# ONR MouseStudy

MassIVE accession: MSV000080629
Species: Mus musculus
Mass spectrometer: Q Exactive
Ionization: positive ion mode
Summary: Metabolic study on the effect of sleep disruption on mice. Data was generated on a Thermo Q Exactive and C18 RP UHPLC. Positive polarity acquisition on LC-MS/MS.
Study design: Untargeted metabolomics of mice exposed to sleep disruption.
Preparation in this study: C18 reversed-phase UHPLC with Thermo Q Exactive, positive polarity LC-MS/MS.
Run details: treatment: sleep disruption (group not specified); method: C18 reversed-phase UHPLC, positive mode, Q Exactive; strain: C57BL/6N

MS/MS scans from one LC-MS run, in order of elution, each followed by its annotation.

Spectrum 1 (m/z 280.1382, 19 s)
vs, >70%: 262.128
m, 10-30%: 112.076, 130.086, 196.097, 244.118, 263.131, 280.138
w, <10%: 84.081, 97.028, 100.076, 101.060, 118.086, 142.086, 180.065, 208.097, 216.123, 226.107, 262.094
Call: Level 3: related to the [M+H]+ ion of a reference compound, CC(CO)NC(C=O)C(O)C(O)C(O)CO, with +C2H2O (+42.0106 Da). Formula C11H21NO7, [M+H]+. The link is tentative.
Peak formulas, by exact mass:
  84.081 C5H10N+ (loss of C6H12O7)
  97.028 C5H5O2+ (loss of C6H17NO5)
  100.076 C5H10NO+ (loss of C6H12O6)
  112.076 C6H10NO+ (loss of C5H12O6)
  118.086 C5H12NO2+ (loss of C6H10O5)
  130.086 C6H12NO2+ (loss of C5H10O5)
  142.086 C7H12NO2+ (loss of C4H10O5)
  196.097 C10H14NO3+ (loss of CH8O4)
  208.097 C11H14NO3+ (loss of H8O4)
  216.123 C10H18NO4+ (loss of CH2O2 + H2O)
  226.107 C11H16NO4+ (loss of 3 H2O)
  244.118 C11H18NO5+ (loss of 2 H2O)
  262.128 C11H20NO6+ (loss of H2O)
  280.138 C11H22NO7+ precursor

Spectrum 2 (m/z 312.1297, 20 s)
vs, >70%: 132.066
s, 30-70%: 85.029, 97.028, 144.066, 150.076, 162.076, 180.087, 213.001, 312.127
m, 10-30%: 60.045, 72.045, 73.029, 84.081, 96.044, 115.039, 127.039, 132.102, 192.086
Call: Ion C11H22NO9+, likely [M+H]+ of C11H21NO9; structure open. Class: Organooxygen compounds.
Peak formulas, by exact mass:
  60.045 C2H6NO+
  72.045 C3H6NO+
  73.029 C3H5O2+
  84.081 C5H10N+
  85.029 C4H5O2+
  96.044 C5H6NO+
  97.028 C5H5O2+
  115.039 C5H7O3+ (loss of C6H15NO6)
  127.039 C6H7O3+ (loss of C5H15NO6)
  132.066 C5H10NO3+ (loss of C6H12O6)
  132.102 C6H14NO2+ (loss of C5H8O7)
  144.066 C6H10NO3+ (loss of C5H12O6)
  150.076 C5H12NO4+ (loss of C6H10O5)
  162.076 C6H12NO4+ (loss of C5H10O5)
  180.087 C6H14NO5+ (loss of C5H8O4)
  192.086 C7H14NO5+ (loss of C4H8O4)
  312.127 C11H22NO9+ precursor
Chance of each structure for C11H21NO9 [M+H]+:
  0.06 OCC1OC(O)C(NC2OCC(O)C(O)C2O)C(O)C1O (in silico)
  0.04 OCC1OC(NC2OCC(O)C(O)C2O)C(O)C(O)C1O (in silico)
  0.90 other

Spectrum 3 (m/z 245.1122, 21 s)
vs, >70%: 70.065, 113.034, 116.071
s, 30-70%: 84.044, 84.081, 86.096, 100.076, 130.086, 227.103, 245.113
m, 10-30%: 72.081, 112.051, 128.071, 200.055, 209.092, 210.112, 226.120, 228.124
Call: Ion C10H17N2O5+, likely [M+H]+ of C10H16N2O5; structure open. Class: Carboxylic acids and derivatives.
Peak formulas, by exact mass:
  70.065 C4H8N+ (loss of C6H9NO5)
  72.081 C4H10N+ (loss of C6H7NO5)
  84.044 C4H6NO+ (loss of C6H11NO4)
  84.081 C5H10N+ (loss of C5H7NO5)
  86.096 C5H12N+ (loss of C5H5NO5)
  100.076 C5H10NO+ (loss of C5H7NO4)
  113.034 C4H5N2O2+ (loss of C6H12O3)
  116.071 C5H10NO2+ (loss of C5H7NO3)
  128.071 C6H10NO2+ (loss of C4H7NO3)
  130.086 C6H12NO2+ (loss of C4H5NO3)
  200.055 C8H10NO5+ (loss of C2H7N)
  209.092 C10H13N2O3+ (loss of 2 H2O)
  227.103 C10H15N2O4+ (loss of H2O)
  245.113 C10H17N2O5+ precursor
Chance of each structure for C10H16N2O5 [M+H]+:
  0.33 Glu-Pro, NC(CCC(=O)O)C(=O)N1CCCC1C(=O)O
  0.03 gamma-Glutamylproline, NC(CCC(=O)N1CCCC1C(=O)O)C(=O)O
  0.64 other

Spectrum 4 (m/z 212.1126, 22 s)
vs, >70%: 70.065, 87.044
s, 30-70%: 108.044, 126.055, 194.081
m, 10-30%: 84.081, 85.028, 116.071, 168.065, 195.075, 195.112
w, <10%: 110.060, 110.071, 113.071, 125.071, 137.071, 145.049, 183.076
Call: The ion is C7H18NO6+.
Peak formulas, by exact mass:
  85.028 C4H5O2+ (loss of C3H13NO4)
  87.044 C4H7O2+ (loss of C3H11NO4)
  145.049 C6H9O4+ (loss of CH9NO2)

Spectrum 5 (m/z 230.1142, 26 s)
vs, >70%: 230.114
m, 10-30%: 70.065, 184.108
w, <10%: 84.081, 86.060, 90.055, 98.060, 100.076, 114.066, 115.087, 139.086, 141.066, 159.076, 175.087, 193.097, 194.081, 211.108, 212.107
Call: The ion is C9H16N3O4+.
Peak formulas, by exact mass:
  70.065 C4H8N+ (loss of C5H8N2O4)
  84.081 C5H10N+ (loss of C4H6N2O4)
  86.060 C4H8NO+ (loss of C5H8N2O3)
  90.055 C3H8NO2+ (loss of C6H8N2O2)
  98.060 C5H8NO+ (loss of C4H8N2O3)
  100.076 C5H10NO+ (loss of C4H6N2O3)
  114.066 C4H8N3O+ (loss of C5H8O3)
  115.087 C5H11N2O+ (loss of C4H5NO3)
  139.086 C7H11N2O+ (loss of C2H5NO3)
  141.066 C6H9N2O2+ (loss of C3H7NO2)
  159.076 C6H11N2O3+ (loss of C3H5NO)
  184.108 C8H14N3O2+ (loss of CH2O2)
  230.114 C9H16N3O4+ precursor

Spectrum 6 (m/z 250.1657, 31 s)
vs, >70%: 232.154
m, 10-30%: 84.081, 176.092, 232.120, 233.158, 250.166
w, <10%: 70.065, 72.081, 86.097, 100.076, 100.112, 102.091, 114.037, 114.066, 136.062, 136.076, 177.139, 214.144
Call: Ion C11H24NO5+, likely [M+H]+ of C11H23NO5; structure open. Class: Organooxygen compounds.
Peak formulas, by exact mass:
  70.065 C4H8N+ (loss of C7H16O5)
  84.081 C5H10N+ (loss of C6H14O5)
  86.097 C5H12N+ (loss of C6H12O5)
  100.076 C5H10NO+ (loss of C6H14O4)
  100.112 C6H14N+ (loss of C5H10O5)
  102.091 C5H12NO+ (loss of C6H12O4)
  136.076 C8H10NO+ (loss of C3H14O4)
  176.092 C7H14NO4+ (loss of C4H10O)
  214.144 C11H20NO3+ (loss of 2 H2O)
  232.154 C11H22NO4+ (loss of H2O)
  250.166 C11H24NO5+ precursor
Chance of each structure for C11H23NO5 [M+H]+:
  0.24 3-[butyl(methyl)amino]-6-(hydroxymethyl)oxane-2,4,5-triol, CCCCN(C)C1C(O)OC(CO)C(O)C1O
  0.11 3,4,5,6-tetrahydroxy-2-(pentylamino)hexanal, CCCCCNC(C=O)C(O)C(O)C(O)CO
  0.04 CCC(C)N(C)C1C(O)OC(CO)C(O)C1O
  0.61 other

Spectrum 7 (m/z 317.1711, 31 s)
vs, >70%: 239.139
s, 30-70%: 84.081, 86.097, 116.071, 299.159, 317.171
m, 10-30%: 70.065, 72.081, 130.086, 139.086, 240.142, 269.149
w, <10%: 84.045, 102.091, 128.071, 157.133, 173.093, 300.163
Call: Ion C14H25N2O6+, likely [M+H]+ of C14H24N2O6; structure open.
Peak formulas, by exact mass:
  70.065 C4H8N+
  72.081 C4H10N+
  84.045 C4H6NO+
  84.081 C5H10N+
  86.097 C5H12N+
  102.091 C5H12NO+
  116.071 C5H10NO2+
  128.071 C6H10NO2+ (loss of C8H15NO4)
  130.086 C6H12NO2+ (loss of C8H13NO4)
  139.086 C7H11N2O+ (loss of C7H14O5)
  157.133 C8H17N2O+ (loss of C6H8O5)
  173.093 C7H13N2O3+ (loss of C7H12O3)
  239.139 C12H19N2O3+ (loss of C2H6O3)
  269.149 C13H21N2O4+ (loss of CH4O2)
  299.159 C14H23N2O5+ (loss of H2O)
  317.171 C14H25N2O6+ precursor
Chance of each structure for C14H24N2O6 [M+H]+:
  0.14 CCCNC(CC(=O)O)C(=O)NC(CC(=O)O)C(=O)C(C)C
  0.12 CC(C)CC(NC(=O)C(=O)NC(CC(C)C)C(=O)O)C(=O)O
  0.03 CC(C)NC(CC(=O)O)C(=O)NC(CC(=O)O)C(=O)C(C)C
  0.71 other

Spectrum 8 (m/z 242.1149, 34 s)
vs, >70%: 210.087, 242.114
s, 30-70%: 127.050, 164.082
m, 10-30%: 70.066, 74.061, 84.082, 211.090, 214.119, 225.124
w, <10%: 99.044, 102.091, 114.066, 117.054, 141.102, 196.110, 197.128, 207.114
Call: Ion C10H16N3O4+, likely [M+H]+ of C10H15N3O4; structure open.
Peak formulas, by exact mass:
  84.082 C5H10N+ (loss of C5H6N2O4)
  99.044 C5H7O2+ (loss of C5H9N3O2)
  102.091 C5H12NO+ (loss of C5H4N2O3)
  114.066 C4H8N3O+ (loss of C6H8O3)
  117.054 C5H9O3+ (loss of C5H7N3O)
  127.050 C5H7N2O2+ (loss of C5H9NO2)
  141.102 C7H13N2O+ (loss of C3H3NO3)
  164.082 C8H10N3O+ (loss of C2H6O3)
  210.087 C9H12N3O3+ (loss of CH4O)
  214.119 C9H16N3O3+ (loss of CO)
  242.114 C10H16N3O4+ precursor
Chance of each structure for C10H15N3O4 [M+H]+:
  0.34 COCCC(=O)NC(Cc1cnc[nH]1)C(=O)O
  0.04 2-imino-3-methylene-5-(carboxy-threoninyl)pyrrolidine, C=C1CC(C(=O)NC(C(=O)O)C(C)O)NC1=N
  0.62 other

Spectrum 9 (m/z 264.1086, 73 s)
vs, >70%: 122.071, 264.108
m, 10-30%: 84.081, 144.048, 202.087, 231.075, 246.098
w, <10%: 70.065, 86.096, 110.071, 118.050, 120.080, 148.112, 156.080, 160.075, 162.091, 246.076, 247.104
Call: Best ion formula, uncertain: C11H14N5O3+.
Peak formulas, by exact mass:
  70.065 C4H8N+ (loss of C7H6N4O3)
  84.081 C5H10N+ (loss of C6H4N4O3)
  122.071 C6H8N3+ (loss of C5H6N2O3)
  231.075 C10H9N5O2+•
  246.098 C11H12N5O2+ (loss of H2O)
  264.108 C11H14N5O3+ precursor

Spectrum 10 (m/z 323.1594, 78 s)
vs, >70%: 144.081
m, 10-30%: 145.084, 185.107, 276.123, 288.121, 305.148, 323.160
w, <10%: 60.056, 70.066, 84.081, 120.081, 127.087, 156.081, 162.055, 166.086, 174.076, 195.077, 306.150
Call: Ion C16H23N2O5+, likely [M+H]+ of C16H22N2O5; structure open.
Peak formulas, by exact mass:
  70.066 C4H8N+
  84.081 C5H10N+
  120.081 C8H10N+
  144.081 C10H10N+ (loss of C6H13NO5)
  162.055 C9H8NO2+ (loss of C7H15NO3)
  166.086 C9H12NO2+ (loss of C7H11NO3)
  174.076 C7H12NO4+ (loss of C9H11NO)
  185.107 C12H13N2+ (loss of C4H10O5)
  195.077 C9H11N2O3+ (loss of C7H12O2)
  276.123 C15H18NO4+ (loss of CH5NO)
  288.121 C16H18NO4+ (loss of H2O + NH3)
  305.148 C16H21N2O4+ (loss of H2O)
  323.160 C16H23N2O5+ precursor

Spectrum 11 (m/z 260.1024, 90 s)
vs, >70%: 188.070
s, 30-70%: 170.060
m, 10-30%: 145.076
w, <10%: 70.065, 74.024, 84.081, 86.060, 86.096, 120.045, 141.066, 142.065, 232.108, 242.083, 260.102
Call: The ion is C13H14N3O3+. Class: Carboxylic acids and derivatives.
Peak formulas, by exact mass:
  70.065 C4H8N+ (loss of C9H6N2O3)
  74.024 C2H4NO2+ (loss of C11H10N2O)
  84.081 C5H10N+ (loss of C8H4N2O3)
  120.045 C7H6NO+ (loss of C6H8N2O2)
  141.066 C6H9N2O2+ (loss of C7H5NO)
  145.076 C9H9N2+ (loss of C4H5NO3)
  170.060 C11H8NO+ (loss of C2H6N2O2)
  188.070 C11H10NO2+ (loss of C2H4N2O)
  232.108 C12H14N3O2+ (loss of CO)
  260.102 C13H14N3O3+ precursor

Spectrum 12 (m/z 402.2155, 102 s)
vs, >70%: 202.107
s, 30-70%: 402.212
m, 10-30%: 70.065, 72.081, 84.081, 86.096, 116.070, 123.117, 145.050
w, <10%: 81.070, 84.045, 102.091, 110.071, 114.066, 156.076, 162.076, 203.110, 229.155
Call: Ion C19H32NO8+, likely [M+H]+ of C19H31NO8; structure open. Class: Carboxylic acids and derivatives.
Peak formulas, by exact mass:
  70.065 C4H8N+
  72.081 C4H10N+
  81.070 C6H9+
  84.045 C4H6NO+
  84.081 C5H10N+
  86.096 C5H12N+
  102.091 C5H12NO+
  116.070 C5H10NO2+
  123.117 C9H15+
  145.050 C6H9O4+
  162.076 C6H12NO4+
  202.107 C9H16NO4+
  402.212 C19H32NO8+ precursor
Chance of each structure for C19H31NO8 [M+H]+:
  0.22 CC1(C)CC(OC(=O)CCC(=O)O)CC(C)(C)N1CCOC(=O)CCC(=O)O (in silico)
  0.78 other

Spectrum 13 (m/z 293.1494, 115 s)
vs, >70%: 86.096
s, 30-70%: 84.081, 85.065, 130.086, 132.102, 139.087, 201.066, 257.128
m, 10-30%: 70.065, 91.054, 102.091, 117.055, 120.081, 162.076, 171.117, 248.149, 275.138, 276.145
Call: Ion C15H21N2O4+, likely [M+H]+ of C15H20N2O4; structure open.
Peak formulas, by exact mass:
  70.065 C4H8N+
  84.081 C5H10N+
  85.065 C5H9O+
  86.096 C5H12N+
  91.054 C7H7+
  102.091 C5H12NO+ (loss of C10H9NO3)
  117.055 C5H9O3+ (loss of C10H12N2O)
  120.081 C8H10N+ (loss of C7H11NO4)
  130.086 C6H12NO2+ (loss of C9H9NO2)
  132.102 C6H14NO2+ (loss of C9H7NO2)
  139.087 C7H11N2O+ (loss of C8H10O3)
  162.076 C6H12NO4+ (loss of C9H9N)
  171.117 C13H15+ (loss of C2H6N2O4)
  257.128 C15H17N2O2+ (loss of 2 H2O)
  275.138 C15H19N2O3+ (loss of H2O)

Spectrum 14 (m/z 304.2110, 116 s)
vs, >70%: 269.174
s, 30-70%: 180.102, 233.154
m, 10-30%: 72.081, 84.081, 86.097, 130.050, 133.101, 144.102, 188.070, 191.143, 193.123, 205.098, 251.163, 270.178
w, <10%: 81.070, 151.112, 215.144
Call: The ion is C15H30NO5+.
Peak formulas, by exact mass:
  81.070 C6H9+
  151.112 C10H15O+ (loss of C5H15NO4)
  191.143 C13H19O+ (loss of C2H11NO4)
  193.123 C12H17O2+ (loss of C3H13NO3)
  215.144 C15H19O+ (loss of H11NO4)
  233.154 C15H21O2+ (loss of H9NO3)
  251.163 C15H23O3+ (loss of 2 H2O + NH3)
  269.174 C15H25O4+ (loss of H2O + NH3)

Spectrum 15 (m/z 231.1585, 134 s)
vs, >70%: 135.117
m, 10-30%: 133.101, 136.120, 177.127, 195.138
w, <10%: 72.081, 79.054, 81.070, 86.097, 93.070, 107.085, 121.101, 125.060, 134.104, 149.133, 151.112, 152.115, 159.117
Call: Ion C12H23O4+, likely [M+H]+ of C12H22O4; structure open.
Peak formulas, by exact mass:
  79.054 C6H7+ (loss of C6H16O4)
  81.070 C6H9+ (loss of C6H14O4)
  93.070 C7H9+ (loss of C5H14O4)
  107.085 C8H11+ (loss of C4H12O4)
  125.060 C7H9O2+ (loss of C5H14O2)
  135.117 C10H15+ (loss of C2H8O4)
  149.133 C11H17+ (loss of CH6O4)
  151.112 C10H15O+ (loss of C2H8O3)
  159.117 C12H15+ (loss of H8O4)
  177.127 C12H17O+ (loss of 3 H2O)
  195.138 C12H19O2+ (loss of 2 H2O)

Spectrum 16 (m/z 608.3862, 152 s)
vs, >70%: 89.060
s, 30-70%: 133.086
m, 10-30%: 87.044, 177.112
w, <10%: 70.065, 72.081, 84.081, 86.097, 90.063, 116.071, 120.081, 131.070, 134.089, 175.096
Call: The ion is C26H58NO14+. Class: Organooxygen compounds.
Peak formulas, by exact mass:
  87.044 C4H7O2+
  89.060 C4H9O2+
  177.112 C8H17O4+

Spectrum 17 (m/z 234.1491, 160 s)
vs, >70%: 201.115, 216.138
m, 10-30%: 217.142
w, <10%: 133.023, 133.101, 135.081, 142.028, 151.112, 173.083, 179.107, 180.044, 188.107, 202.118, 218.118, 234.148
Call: The ion is C14H20NO2+. Class: Indoles and derivatives.
Peak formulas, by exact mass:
  188.107 C12H14NO+ (loss of C2H6O)
  201.115 C13H15NO+•
  216.138 C14H18NO+ (loss of H2O)
  218.118 C13H16NO2+ (loss of CH4)
  234.148 C14H20NO2+ precursor

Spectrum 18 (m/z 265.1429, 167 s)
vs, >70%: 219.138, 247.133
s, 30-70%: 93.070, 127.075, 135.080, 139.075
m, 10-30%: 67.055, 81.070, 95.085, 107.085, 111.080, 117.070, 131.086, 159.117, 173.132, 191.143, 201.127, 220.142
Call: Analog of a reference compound (CC(C(=O)O)=C1CCC2(C)CCC(O)C(C)C2C1=O); mass difference -2.0157, -H2. So [M+H]+ of C15H20O4. The link is tentative.
Peak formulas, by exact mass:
  67.055 C5H7+ (loss of C10H14O4)
  81.070 C6H9+ (loss of C9H12O4)
  93.070 C7H9+ (loss of C8H12O4)
  95.085 C7H11+ (loss of C8H10O4)
  107.085 C8H11+ (loss of C7H10O4)
  111.080 C7H11O+ (loss of C8H10O3)
  117.070 C9H9+ (loss of C6H12O4)
  131.086 C10H11+ (loss of C5H10O4)
  135.080 C9H11O+ (loss of C6H10O3)
  159.117 C12H15+ (loss of C3H6O4)
  173.132 C13H17+ (loss of C2H4O4)
  191.143 C13H19O+ (loss of C2H2O3)
  201.127 C14H17O+ (loss of CH2O2 + H2O)
  219.138 C14H19O2+ (loss of CH2O2)
  247.133 C15H19O3+ (loss of H2O)

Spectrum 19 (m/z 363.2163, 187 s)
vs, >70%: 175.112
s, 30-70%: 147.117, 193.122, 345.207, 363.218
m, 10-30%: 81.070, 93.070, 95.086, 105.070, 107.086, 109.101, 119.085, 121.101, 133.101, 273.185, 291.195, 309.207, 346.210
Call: The ion is C21H31O5+.
Peak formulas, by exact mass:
  81.070 C6H9+
  93.070 C7H9+
  95.086 C7H11+
  105.070 C8H9+
  107.086 C8H11+
  109.101 C8H13+
  119.085 C9H11+
  147.117 C11H15+
  175.112 C12H15O+ (loss of C9H16O4)
  193.122 C12H17O2+ (loss of C9H14O3)
  273.185 C18H25O2+ (loss of C3H6O3)
  291.195 C18H27O3+ (loss of C3H4O2)
  309.207 C18H29O4+ (loss of C3H2O)
  345.207 C21H29O4+ (loss of H2O)
  363.218 C21H31O5+ precursor

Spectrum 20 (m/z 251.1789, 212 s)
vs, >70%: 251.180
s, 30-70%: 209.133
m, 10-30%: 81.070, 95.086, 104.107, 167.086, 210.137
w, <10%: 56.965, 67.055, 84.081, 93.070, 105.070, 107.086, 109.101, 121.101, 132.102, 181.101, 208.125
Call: The ion is C19H23+.
Peak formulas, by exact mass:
  67.055 C5H7+ (loss of C14H16)
  81.070 C6H9+ (loss of C13H14)
  93.070 C7H9+ (loss of C12H14)
  95.086 C7H11+ (loss of C12H12)
  107.086 C8H11+ (loss of C11H12)
  109.101 C8H13+ (loss of C11H10)
  167.086 C13H11+ (loss of C6H12)
  181.101 C14H13+ (loss of C5H10)
  209.133 C16H17+ (loss of C3H6)
  251.180 C19H23+ precursor

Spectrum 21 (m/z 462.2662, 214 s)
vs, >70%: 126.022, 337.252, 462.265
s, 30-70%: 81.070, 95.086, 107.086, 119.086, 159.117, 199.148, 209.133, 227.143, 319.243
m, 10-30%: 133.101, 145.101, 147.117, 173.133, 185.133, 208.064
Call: Best ion formula, uncertain: C26H40NO4S+.
Peak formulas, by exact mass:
  81.070 C6H9+
  95.086 C7H11+
  107.086 C8H11+
  119.086 C9H11+
  126.022 C2H8NO3S+
  145.101 C11H13+
  147.117 C11H15+
  159.117 C12H15+
  173.133 C13H17+
  185.133 C14H17+
  199.148 C15H19+
  208.064 C7H14NO4S+
  209.133 C16H17+
  227.143 C16H19O+
  319.243 C24H31+ (loss of C2H9NO4S)
  337.252 C24H33O+ (loss of C2H7NO3S)
  462.265 C26H40NO4S+ precursor

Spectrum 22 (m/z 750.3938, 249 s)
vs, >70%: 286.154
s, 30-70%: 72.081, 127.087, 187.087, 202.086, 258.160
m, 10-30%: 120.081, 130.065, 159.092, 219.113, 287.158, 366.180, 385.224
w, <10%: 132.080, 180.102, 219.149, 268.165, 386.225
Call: The ion is C42H52N7O6+. Class: Polypeptides.
Peak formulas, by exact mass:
  72.081 C4H10N+
  120.081 C8H10N+
  127.087 C6H11N2O+
  130.065 C9H8N+
  132.080 C9H10N+
  159.092 C10H11N2+
  180.102 C10H14NO2+
  187.087 C11H11N2O+
  202.086 C12H12NO2+
  219.113 C12H15N2O2+
  219.149 C13H19N2O+
  258.160 C15H20N3O+
  286.154 C16H20N3O2+
  385.224 C21H29N4O3+

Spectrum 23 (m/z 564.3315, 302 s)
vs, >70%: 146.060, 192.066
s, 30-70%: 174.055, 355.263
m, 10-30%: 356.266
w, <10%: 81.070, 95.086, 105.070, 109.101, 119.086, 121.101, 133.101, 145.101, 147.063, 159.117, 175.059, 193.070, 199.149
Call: Ion C34H46NO6+, likely [M+H]+ of C34H45NO6; structure open. Class: Steroids and steroid derivatives.
Peak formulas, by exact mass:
  81.070 C6H9+
  95.086 C7H11+
  119.086 C9H11+
  146.060 C9H8NO+
  159.117 C12H15+
  174.055 C10H8NO2+
  192.066 C10H10NO3+
  355.263 C24H35O2+
Chance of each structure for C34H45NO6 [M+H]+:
  0.14 CC(CCC(=O)O)C1CCC2C3C(=O)CC4CC(OC(=O)CC5C(=O)Nc6ccccc65)CCC4(C)C3CCC12C (in silico)
  0.05 CC(CCC(=O)O)C1CCC2C3CCC4CC(OC(=O)CC5C(=O)Nc6ccccc65)CCC4(C)C3CC(=O)C12C (in silico)
  0.81 other

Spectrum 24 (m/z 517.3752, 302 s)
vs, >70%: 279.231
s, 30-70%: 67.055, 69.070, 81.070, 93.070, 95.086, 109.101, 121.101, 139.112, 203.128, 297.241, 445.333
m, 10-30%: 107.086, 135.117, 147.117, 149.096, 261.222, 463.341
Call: Ion C28H53O8+, likely [M+H]+ of C28H52O8; structure open. Class: Fatty Acyls.
Peak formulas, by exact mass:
  67.055 C5H7+
  69.070 C5H9+
  81.070 C6H9+
  93.070 C7H9+
  95.086 C7H11+
  107.086 C8H11+
  109.101 C8H13+
  135.117 C10H15+
  139.112 C9H15O+
  147.117 C11H15+
  149.096 C10H13O+
  203.128 C10H19O4+
  261.222 C18H29O+
  279.231 C18H31O2+
  297.241 C18H33O3+
  445.333 C28H45O4+ (loss of H8O4)
  463.341 C28H47O5+ (loss of 3 H2O)

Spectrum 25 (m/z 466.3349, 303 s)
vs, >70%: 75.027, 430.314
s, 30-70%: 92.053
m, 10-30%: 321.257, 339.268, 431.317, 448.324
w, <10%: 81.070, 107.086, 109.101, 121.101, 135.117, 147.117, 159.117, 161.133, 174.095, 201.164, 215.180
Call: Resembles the [M+H]+ spectrum of Met-DCA (CSCCC(NC(=O)CCC(C)C1CCC2C3CCC4CC(O)CCC4(C)C3CC(O)C12C)C(=O)O, m/z 524.3404); the precursor differs by -C2H2O2. That gives C27H47NO3S ([M+H]+). The link is tentative.
Peak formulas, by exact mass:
  75.027 C3H7S+
  81.070 C6H9+
  92.053 C3H10NS+
  107.086 C8H11+
  109.101 C8H13+
  135.117 C10H15+
  147.117 C11H15+
  159.117 C12H15+
  161.133 C12H17+
  174.095 C8H16NOS+
  201.164 C15H21+
  215.180 C16H23+
  321.257 C24H33+ (loss of C3H15NO3S)
  339.268 C24H35O+ (loss of C3H13NO2S)
  430.314 C27H44NOS+ (loss of 2 H2O)

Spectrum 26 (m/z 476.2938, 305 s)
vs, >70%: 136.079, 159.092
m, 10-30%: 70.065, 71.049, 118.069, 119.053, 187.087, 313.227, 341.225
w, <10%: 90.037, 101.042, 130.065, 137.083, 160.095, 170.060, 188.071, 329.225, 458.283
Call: Ion C26H42N3O3S+, likely [M+H]+ of C26H41N3O3S; structure open. Class: Carboxylic acids and derivatives.
Peak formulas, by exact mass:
  70.065 C4H8N+
  71.049 C4H7O+
  90.037 C3H8NS+
  101.042 C5H9S+
  118.069 C5H12NS+
  119.053 C5H11OS+
  130.065 C9H8N+
  136.079 C5H14NOS+
  159.092 C10H11N2+
  187.087 C11H11N2O+
  188.071 C11H10NO2+
  313.227 C20H29N2O+ (loss of C6H13NO2S)
  458.283 C26H40N3O2S+ (loss of H2O)
Chance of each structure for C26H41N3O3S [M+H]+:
  0.17 CCCCCCCCCC(=O)NC(Cc1c[nH]c2ccccc12)C(=O)NC(CO)CCSC (in silico)
  0.83 other
